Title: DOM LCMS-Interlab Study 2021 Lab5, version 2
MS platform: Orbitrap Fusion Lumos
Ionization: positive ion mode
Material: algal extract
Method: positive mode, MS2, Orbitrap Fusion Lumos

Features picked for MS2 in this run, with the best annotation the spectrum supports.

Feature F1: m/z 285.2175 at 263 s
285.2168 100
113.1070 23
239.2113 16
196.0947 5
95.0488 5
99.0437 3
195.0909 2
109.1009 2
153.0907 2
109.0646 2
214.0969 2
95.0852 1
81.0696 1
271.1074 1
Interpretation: Tentative composition C15H29N2O3+.
Assigned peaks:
  285.2168 C15H29N2O3+ precursor
  239.2113 C14H27N2O+ loss of CH2O2
  153.0907 C9H13O2+ loss of C6H16N2O
  113.1070 C6H13N2+ loss of C9H16O3
  109.1009 C8H13+ loss of C7H16N2O3
  109.0646 C7H9O+ loss of C8H20N2O2
  99.0437 C5H7O2+ loss of C10H22N2O
  95.0852 C7H11+ loss of C8H18N2O3
  95.0488 C6H7O+ loss of C9H22N2O2
  81.0696 C6H9+

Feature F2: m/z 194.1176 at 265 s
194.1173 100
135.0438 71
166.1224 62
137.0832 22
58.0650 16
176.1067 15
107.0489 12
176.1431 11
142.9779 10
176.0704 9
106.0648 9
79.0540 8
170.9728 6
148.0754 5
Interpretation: Composition C11H16NO2+; not identified further.
Assigned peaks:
  194.1173 C11H16NO2+ precursor
  176.1067 C11H14NO+ loss of H2O
  166.1224 C10H16NO+ loss of CO
  148.0754 C9H10NO+ loss of C2H6O
  137.0832 C8H11NO+•
  135.0438 C8H7O2+ loss of C3H9N
  107.0489 C7H7O+ loss of C4H9NO
  106.0648 C7H8N+ loss of C4H8O2
  79.0540 C6H7+ loss of C5H9NO2
  58.0650 C3H8N+ loss of C8H8O2

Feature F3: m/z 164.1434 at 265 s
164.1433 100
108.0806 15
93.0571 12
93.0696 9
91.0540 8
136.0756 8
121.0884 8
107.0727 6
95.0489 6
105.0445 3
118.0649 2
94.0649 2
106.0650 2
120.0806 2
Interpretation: C11H18N+; most likely C11H17N as [M+H]+. No structure assigned.
Assigned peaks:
  164.1433 C11H18N+ precursor
  121.0884 C8H11N+•
  120.0806 C8H10N+ loss of C3H8
  108.0806 C7H10N+ loss of C4H8
  107.0727 C7H9N+•
  106.0650 C7H8N+ loss of C4H10
  94.0649 C6H8N+ loss of C5H10
  93.0696 C7H9+ loss of C4H9N
  93.0571 C6H7N+•
  91.0540 C7H7+ loss of C4H11N
Chance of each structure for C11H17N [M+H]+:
  2-butyl-5-ethylpyridine, CCCCc1ccc(CC)cn1: 0.18
  not listed: 0.82
